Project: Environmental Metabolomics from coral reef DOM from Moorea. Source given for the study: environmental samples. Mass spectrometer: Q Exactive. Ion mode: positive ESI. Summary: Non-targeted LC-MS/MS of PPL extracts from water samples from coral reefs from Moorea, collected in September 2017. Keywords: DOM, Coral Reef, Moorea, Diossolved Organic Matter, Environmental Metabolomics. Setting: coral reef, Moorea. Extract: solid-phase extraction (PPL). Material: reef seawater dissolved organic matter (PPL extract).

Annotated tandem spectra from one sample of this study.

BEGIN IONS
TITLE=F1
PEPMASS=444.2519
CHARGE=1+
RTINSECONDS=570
85.0287 497 C4H5O2+
95.0857 476 C7H11+
109.1014 404 C8H13+
125.0963 296 C8H13O+
137.0964 456 C9H13O+
155.1069 450 C9H15O2+
273.1256 711 C13H22O4P+
290.1520 746 C13H25NO4P+
426.2414 999 C22H37NO5P+
444.2517 375 C22H39NO6P+ precursor
END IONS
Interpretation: Ion C22H39NO6P+; neutral C22H38NO6P, RDBE 5; structure open.

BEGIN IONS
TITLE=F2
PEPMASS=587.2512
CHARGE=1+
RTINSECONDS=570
227.1184 400 C14H15N2O+
243.1136 53 C14H15N2O2+
269.1290 121 C16H17N2O2+
287.1031 194 C15H15N2O4+
301.1549 999 C17H21N2O3+
495.2038 258 C29H27N4O4+
537.2145 307 C31H29N4O5+
551.2274 46
569.2416 92 C32H33N4O6+
END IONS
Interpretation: Likely formula C32H34N4O7 ([M+H]+, ion C32H35N4O7+).

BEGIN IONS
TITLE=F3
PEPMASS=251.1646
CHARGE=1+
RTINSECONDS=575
119.0856 31 C9H11+
131.0857 86 C10H11+
145.1013 111 C11H13+
173.1327 511 C13H17+
191.1433 133 C13H19O+
219.1384 999 C14H19O2+
251.1644 57 C15H23O3+ precursor
END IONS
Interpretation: Level 3: related to the [M+H]+ ion of Methyl jasmonate, CCC=CCC1C(=O)CCC1CC(=O)OC, with +C2H2 (+26.0157 Da). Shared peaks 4, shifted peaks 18. Likely C15H22O3, observed as [M+H]+. The formula is firmer than the structure.

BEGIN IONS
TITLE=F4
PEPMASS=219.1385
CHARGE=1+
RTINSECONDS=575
105.0701 180 C8H9+
119.0857 220 C9H11+
131.0858 380 C10H11+
145.1015 531 C11H13+
159.0808 210 C11H11O+
159.1172 395 C12H15+
173.1328 935 C13H17+
191.1436 208 C13H19O+
201.1638 170
219.1387 999 C14H19O2+ precursor
END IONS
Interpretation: The ion is C14H19O2+. Possibly an in-source product of F3.

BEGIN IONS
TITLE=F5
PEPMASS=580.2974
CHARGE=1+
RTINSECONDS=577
83.0494 584 C5H7O+
87.0443 336 C4H7O2+
95.0858 112 C7H11+
101.0599 342 C5H9O2+
119.0706 146 C5H11O3+
155.0706 999 C8H11O3+
169.0865 245 C9H13O3+
173.0816 201 C8H13O4+
205.1070 109 C9H17O5+
259.1176 146 C12H19O6+
END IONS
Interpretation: Likely formula C26H42O13 ([M+NH4]+, ion C26H46NO13+).

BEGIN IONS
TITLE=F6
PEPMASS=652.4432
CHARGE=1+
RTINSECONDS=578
84.0810 255 C5H10N+
87.0443 168 C4H7O2+
101.0599 65 C5H9O2+
123.1171 82 C9H15+
130.0865 999 C6H12NO2+
155.0706 755 C8H11O3+
173.0813 110 C8H13O4+
241.1075 91 C12H17O5+
259.1179 120 C12H19O6+
634.4329 194 C36H60NO8+
END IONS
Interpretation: Likely formula C36H61NO9 ([M+H]+, ion C36H62NO9+).

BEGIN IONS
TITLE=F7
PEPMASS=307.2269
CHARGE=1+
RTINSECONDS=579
81.0702 135 C6H9+
95.0857 123 C7H11+
107.0857 119 C8H11+
123.0806 185 C8H11O+
177.1278 144 C12H17O+
179.1434 121 C12H19O+
247.2059 140 C17H27O+
257.1903 165 C18H25O+
275.2008 396 C18H27O2+
307.2263 999 C19H31O3+ precursor
END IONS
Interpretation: Likely formula C19H30O3 ([M+H]+, ion C19H31O3+).

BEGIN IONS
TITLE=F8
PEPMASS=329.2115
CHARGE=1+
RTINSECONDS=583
81.0702 340 C6H9+
95.0857 423 C7H11+
105.0701 308 C8H9+
107.0858 316 C8H11+
145.0651 302 C10H9O+
213.1278 999 C15H17O+
279.1747 330 C20H23O+
297.1850 803 C20H25O2+
311.1647 408
329.2114 319 C21H29O3+ precursor
END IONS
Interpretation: The ion is C21H29O3+.

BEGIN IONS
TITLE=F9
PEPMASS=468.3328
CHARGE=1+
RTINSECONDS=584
81.0702 35
84.0810 571 C5H10N+
95.0857 51 C7H11+
109.1014 32
130.0865 999 C6H12NO2+
468.3327 728 C26H46NO6+ precursor
END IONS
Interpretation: Best ion formula, uncertain: C26H46NO6+.

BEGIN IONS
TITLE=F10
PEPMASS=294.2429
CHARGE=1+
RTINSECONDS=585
79.0546 154 C6H7+
81.0702 420 C6H9+
90.0552 999 C3H8NO2+
95.0857 337 C7H11+
107.0857 144 C8H11+
109.1014 263 C8H13+
124.1123 287 C8H14N+
126.1280 290 C8H16N+
222.2222 421 C15H28N+
294.2452 289 C18H32NO2+ precursor
END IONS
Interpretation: The ion is C18H32NO2+.

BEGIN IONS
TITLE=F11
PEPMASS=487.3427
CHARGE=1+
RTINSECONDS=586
81.0702 662 C6H9+
93.0700 146 C7H9+
95.0857 181 C7H11+
107.0857 155 C8H11+
109.1014 138 C8H13+
121.1013 144 C9H13+
123.0807 151 C8H11O+
123.1170 999 C9H15+
141.1276 277 C9H17O+
147.1171 136 C11H15+
END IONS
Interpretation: The ion is C30H47O5+.

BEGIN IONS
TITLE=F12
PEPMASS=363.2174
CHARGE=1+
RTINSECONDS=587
81.0702 390 C6H9+
95.0493 414 C6H7O+
107.0858 322 C8H11+
119.0857 322 C9H11+
183.1171 367 C14H15+
267.1747 619 C19H23O+
295.1691 459 C20H23O2+
313.1799 999 C20H25O3+
331.1907 613 C20H27O4+
363.2164 524 C21H31O5+ precursor
END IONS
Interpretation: Likely formula C21H30O5 ([M+H]+, ion C21H31O5+).

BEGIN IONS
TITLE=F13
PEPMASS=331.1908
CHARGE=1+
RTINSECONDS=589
93.0701 400 C7H9+
95.0857 432 C7H11+
105.0701 443 C8H9+
107.0857 493 C8H11+
119.0856 501 C9H11+
133.1014 452 C10H13+
161.0965 365 C11H13O+
213.1243 415
313.1796 393 C20H25O3+
331.1896 999 C20H27O4+ precursor
END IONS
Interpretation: The ion is C20H27O4+. Co-elutes with F12, which gives this ion as a fragment: possibly formed in the source.

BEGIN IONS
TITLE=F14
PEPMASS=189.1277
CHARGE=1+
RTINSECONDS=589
119.0857 46 C9H11+
143.0858 47 C11H11+
145.1014 133 C11H13+
147.0807 42 C10H11O+
147.1171 53 C11H15+
156.0937 320 C12H12+•
159.1171 189 C12H15+
171.1171 820 C13H15+
174.1043 44
189.1277 999 C13H17O+ precursor
END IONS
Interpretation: The ion is C13H17O+.

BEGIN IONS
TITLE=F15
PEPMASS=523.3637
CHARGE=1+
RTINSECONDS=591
81.0702 757 C6H9+
93.0701 229 C7H9+
95.0857 326 C7H11+
109.1014 295 C8H13+
119.0857 250 C9H11+
121.1013 223 C9H13+
123.0807 228 C8H11O+
123.1170 999 C9H15+
141.1276 366 C9H17O+
245.1539 252 C16H21O2+
END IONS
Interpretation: Likely formula C30H50O7 ([M+H]+, ion C30H51O7+).

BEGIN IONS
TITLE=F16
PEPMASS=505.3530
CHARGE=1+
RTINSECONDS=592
81.0702 804 C6H9+
93.0701 244 C7H9+
95.0857 382 C7H11+
107.0857 240 C8H11+
109.1014 284 C8H13+
119.0857 292 C9H11+
121.1014 236 C9H13+
123.0806 383
123.1170 999 C9H15+
141.1276 338
END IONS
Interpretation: Level 3: related to the [M+H]+ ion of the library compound, CC(C(O)C=CC(C)(C)O)C1CCC2(C)C3C(=O)C=C4C(CCC(O)C4(C)C)C3(C)CCC12C, with +O2 (+31.9898 Da). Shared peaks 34, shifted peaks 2. Formula C30H48O6, [M+H]+. The link is tentative.

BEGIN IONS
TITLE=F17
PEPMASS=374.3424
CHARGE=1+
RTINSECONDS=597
85.1013 122 C6H13+
114.1278 115 C7H16N+
126.1278 22 C8H16N+
127.1482 12 C9H19+
135.0805 29 C9H11O+
166.1228 23 C10H16NO+
248.2010 18 C16H26NO+
261.2213 20 C18H29O+
292.2633 17 C19H34NO+
374.3419 999 C25H44NO+ precursor
END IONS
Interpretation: Likely formula C25H43NO ([M+H]+, ion C25H44NO+).

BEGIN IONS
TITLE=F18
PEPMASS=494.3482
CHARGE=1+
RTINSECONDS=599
81.0702 194 C6H9+
95.0857 208 C7H11+
99.0806 196 C6H11O+
107.0857 193 C8H11+
116.0708 210 C5H10NO2+
230.1391 673 C11H20NO4+
247.2059 179 C17H27O+
265.2166 223 C17H29O2+
334.2745 344 C21H36NO2+
494.3480 999 C28H48NO6+ precursor
END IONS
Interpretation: Best ion formula, uncertain: C28H48NO6+.

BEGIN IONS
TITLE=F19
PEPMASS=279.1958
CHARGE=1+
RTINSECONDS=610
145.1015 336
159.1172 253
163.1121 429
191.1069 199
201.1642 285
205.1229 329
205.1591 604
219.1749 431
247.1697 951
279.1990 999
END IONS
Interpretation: Unassigned.

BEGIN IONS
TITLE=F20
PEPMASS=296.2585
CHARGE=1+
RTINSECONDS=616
81.0702 657 C6H9+
93.0700 250 C7H9+
95.0857 448 C7H11+
109.1013 257 C8H13+
121.1014 481 C9H13+
123.1170 334 C9H15+
141.1276 999 C9H17O+
183.1383 411 C11H19O2+
261.2215 347 C18H29O+
279.2319 643 C18H31O2+
END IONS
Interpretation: The ion is C18H34NO2+.

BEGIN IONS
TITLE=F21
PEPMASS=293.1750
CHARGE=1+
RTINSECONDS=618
81.0702 216 C6H9+
95.0857 270 C7H11+
107.0857 285 C8H11+
109.1014 219 C8H13+
121.0650 501 C8H9O+
121.1014 267 C9H13+
147.1171 224 C11H15+
219.1385 999 C14H19O2+
243.2113 346
261.1471 232
END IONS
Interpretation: The ion is C17H25O4+.

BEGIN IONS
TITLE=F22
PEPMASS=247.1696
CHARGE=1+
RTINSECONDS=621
89.0599 137
119.0858 119 C9H11+
131.0858 168 C10H11+
145.1016 527 C11H13+
159.1172 416 C12H15+
173.1330 138 C13H17+
191.1071 250 C12H15O2+
201.1641 416 C15H21+
219.1751 115 C15H23O+
247.1695 999 C16H23O2+ precursor
END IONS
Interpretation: The ion is C16H23O2+.

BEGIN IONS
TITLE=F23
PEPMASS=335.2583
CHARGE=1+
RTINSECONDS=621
81.0702 156 C6H9+
89.0599 351
95.0857 138 C7H11+
131.0454 712
151.1121 143 C10H15O+
153.1277 222 C10H17O+
163.1120 139 C11H15O+
275.2370 166 C19H31O+
303.2317 999 C20H31O2+
335.2573 294 C21H35O3+ precursor
END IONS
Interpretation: The ion is C21H35O3+.

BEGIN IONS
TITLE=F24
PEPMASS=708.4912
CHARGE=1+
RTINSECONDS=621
87.0444 251 C4H7O2+
89.0599 757 C4H9O2+
121.0650 202 C8H9O+
133.0862 522 C6H13O3+
165.0917 141 C10H13O2+
177.1130 135 C8H17O4+
233.1907 200 C16H25O+
270.3160 999 C18H40N+
277.2162 307 C18H29O2+
708.4841 433 C36H70NO12+ precursor
END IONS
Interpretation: The ion is C36H70NO12+.

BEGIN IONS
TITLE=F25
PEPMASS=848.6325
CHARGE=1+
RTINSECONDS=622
97.0651 83 C6H9O+
99.0808 98 C6H11O+
101.0964 82 C6H13O+
115.0756 320 C6H11O2+
117.0912 999 C6H13O2+
157.1224 83 C9H17O2+
175.1334 382 C9H19O3+
233.1742 150 C12H25O4+
270.3161 272 C18H40N+
447.3474 73 C28H47O4+
END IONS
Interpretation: The ion is C42H90NO15+.

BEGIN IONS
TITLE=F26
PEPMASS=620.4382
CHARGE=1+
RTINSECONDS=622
87.0443 180 C4H7O2+
89.0599 999 C4H9O2+
121.0650 303 C8H9O+
133.0862 752 C6H13O3+
147.0806 149 C10H11O+
165.0915 204 C10H13O2+
177.1127 247 C8H17O4+
233.1906 351 C16H25O+
277.2165 437 C18H29O2+
603.4122 169 C32H59O10+
END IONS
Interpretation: Level 3: related to the [M+NH4]+ ion of Nonoxynol-9, CCCCCCCCCc1ccc(OCCOCCOCCOCCOCCOCCOCCOCCOCCO)cc1, with -CH2 (-14.0157 Da). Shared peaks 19, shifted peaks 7. That gives C32H58O10 ([M+NH4]+). Likely change: one CH2 fewer (demethylated form or lower homolog). The link is tentative.

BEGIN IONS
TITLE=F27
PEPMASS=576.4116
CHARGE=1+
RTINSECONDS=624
87.0444 162 C4H7O2+
89.0599 999 C4H9O2+
121.0650 291 C8H9O+
133.0862 665 C6H13O3+
165.0914 240 C10H13O2+
177.1128 186 C8H17O4+
233.1906 338 C16H25O+
270.3162 274 C18H40N+
277.2166 438 C18H29O2+
559.3851 225 C30H55O9+
END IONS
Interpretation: The ion is C30H58NO9+.

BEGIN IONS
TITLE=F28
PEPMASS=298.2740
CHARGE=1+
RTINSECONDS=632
81.0702 812 C6H9+
83.0858 570 C6H11+
85.1015 376 C6H13+
95.0857 999 C7H11+
97.1014 548 C7H13+
109.1014 572 C8H13+
123.1170 364 C9H15+
155.1434 650 C10H19O+
245.2266 527 C18H29+
263.2375 494 C18H31O+
END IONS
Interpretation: The ion is C18H36NO2+. Likely class: Fatty Acyls.

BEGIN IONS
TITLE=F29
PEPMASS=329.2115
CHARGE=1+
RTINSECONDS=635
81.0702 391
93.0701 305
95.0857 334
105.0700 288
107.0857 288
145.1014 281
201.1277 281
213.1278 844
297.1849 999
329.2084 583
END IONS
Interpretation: Unassigned.

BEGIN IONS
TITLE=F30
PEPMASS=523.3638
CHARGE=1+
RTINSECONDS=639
81.0700 975 C6H9+
93.0699 307 C7H9+
95.0855 415 C7H11+
107.0855 346 C8H11+
109.1012 316 C8H13+
119.0855 407 C9H11+
121.1012 322 C9H13+
123.1167 999 C9H15+
141.1273 345 C9H17O+
147.1168 365 C11H15+
END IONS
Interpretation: Best ion formula, uncertain: C30H51O7+.

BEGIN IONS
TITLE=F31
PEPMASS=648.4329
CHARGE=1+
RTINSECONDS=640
87.0443 81 C4H7O2+
89.0599 56 C4H9O2+
117.0549 999 C5H9O3+
121.0651 82 C8H9O+
147.0807 66 C10H11O+
161.0813 113 C7H13O4+
165.0915 62 C10H13O2+
233.1905 123 C16H25O+
277.2165 172 C18H29O2+
648.4350 194 C33H62NO11+ precursor
END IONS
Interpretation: Likely formula C33H58O11 ([M+NH4]+, ion C33H62NO11+). Likely class: Benzene and substituted derivatives.
Chance of each structure for C33H58O11 [M+NH4]+: COC(=O)COCCOCCOCCOCCOCCOCCOCCOCCOc1ccc(C(C)(C)CC(C)(C)C)cc1 (in silico) (0.19); CCCCCCCCc1ccc(OCCOCCOCCOCCOCCOCCOCCOCCOCC(=O)OC)cc1 (0.04); none of these (0.77)

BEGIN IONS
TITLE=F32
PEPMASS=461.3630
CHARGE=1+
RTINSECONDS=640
81.0702 999 C6H9+
93.0701 571 C7H9+
95.0856 828 C7H11+
107.0858 735 C8H11+
109.1014 804 C8H13+
119.0857 546 C9H11+
121.1014 604 C9H13+
123.1170 689 C9H15+
133.1014 603 C10H13+
145.1013 593 C11H13+
END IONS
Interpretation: Best ion formula, uncertain: C29H49O4+. Another ion of the same compound would help confirm this.

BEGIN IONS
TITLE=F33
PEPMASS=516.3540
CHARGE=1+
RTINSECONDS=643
87.0443 49 C4H7O2+
117.0548 999 C5H9O3+
121.0649 122 C8H9O+
147.0806 54 C10H11O+
161.0811 103 C7H13O4+
165.0913 117 C10H13O2+
233.1903 107 C16H25O+
277.2163 161 C18H29O2+
387.2021 58 C19H31O8+
516.3538 144 C27H50NO8+ precursor
END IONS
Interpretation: Likely formula C27H46O8 ([M+NH4]+, ion C27H50NO8+).
Chance of each structure for C27H46O8 [M+NH4]+: COC(=O)COCCOCCOCCOCCOCCOc1ccc(C(C)(C)CC(C)(C)C)cc1 (in silico) (0.23); none of these (0.77)

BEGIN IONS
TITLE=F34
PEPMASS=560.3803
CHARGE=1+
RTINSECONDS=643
87.0443 71 C4H7O2+
89.0599 61 C4H9O2+
117.0548 999 C5H9O3+
121.0650 125 C8H9O+
147.0807 74 C10H11O+
161.0813 120 C7H13O4+
165.0913 90 C10H13O2+
233.1904 123 C16H25O+
277.2166 172 C18H29O2+
560.3851 182 C29H54NO9+ precursor
END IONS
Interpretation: Likely formula C29H50O9 ([M+NH4]+, ion C29H54NO9+). Likely class: Benzene and substituted derivatives.
Chance of each structure for C29H50O9 [M+NH4]+: COC(=O)COCCOCCOCCOCCOCCOCCOc1ccc(C(C)(C)CC(C)(C)C)cc1 (in silico) (0.22); CCCCCCCCc1ccc(OCCOCCOCCOCCOCCOCCOCC(=O)OC)cc1 (0.04); none of these (0.74)

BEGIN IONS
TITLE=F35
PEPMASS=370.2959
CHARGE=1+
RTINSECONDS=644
85.1014 243 C6H13+
89.0599 338
93.0701 120 C7H9+
121.0650 829 C8H9O+
133.0861 238
139.0756 71 C8H11O2+
147.0805 58 C10H11O+
165.0913 616 C10H13O2+
209.1177 53
227.1283 999 C12H19O4+
END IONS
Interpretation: Likely formula C21H36O4 ([M+NH4]+, ion C21H40NO4+). Likely class: Phenol ethers.
Chance of each structure for C21H36O4 [M+NH4]+: CCCCCCC(C)(C)c1ccc(OCCOCCOCCO)cc1 (0.29); none of these (0.71)

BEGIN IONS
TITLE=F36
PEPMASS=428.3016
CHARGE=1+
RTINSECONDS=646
87.0443 68 C4H7O2+
117.0548 999 C5H9O3+
121.0650 104 C8H9O+
135.0807 31
165.0914 131 C10H13O2+
221.1178 36
233.1905 47 C16H25O+
277.2163 70 C18H29O2+
299.1491 210 C15H23O6+
428.3023 30 C23H42NO6+ precursor
END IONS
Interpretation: Likely formula C23H38O6 ([M+NH4]+, ion C23H42NO6+).
Chance of each structure for C23H38O6 [M+NH4]+: COC(=O)COCCOCCOCCOc1ccc(C(C)(C)CC(C)(C)C)cc1 (in silico) (0.20); CCCCCCCCc1ccc(OCCOCCOCCOCC(=O)OC)cc1 (0.04); none of these (0.76)

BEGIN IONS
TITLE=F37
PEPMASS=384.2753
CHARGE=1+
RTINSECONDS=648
117.0547 999 C5H9O3+
121.0649 69 C8H9O+
133.0650 63 C9H9O+
135.0806 35
149.0964 114 C10H13O+
177.0913 119 C11H13O2+
255.1230 437 C13H19O5+
END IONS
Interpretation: The ion is C21H38NO5+.

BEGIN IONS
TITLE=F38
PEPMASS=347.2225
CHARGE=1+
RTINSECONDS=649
91.0544 375 C7H7+
157.1016 377 C12H13+
203.1436 781 C14H19O+
227.1799 416 C17H23+
231.1385 449 C15H19O2+
245.1904 460 C17H25O+
269.1904 548 C19H25O+
297.1851 450 C20H25O2+
315.1962 632 C20H27O3+
347.2179 999
END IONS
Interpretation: The ion is C21H31O4+.
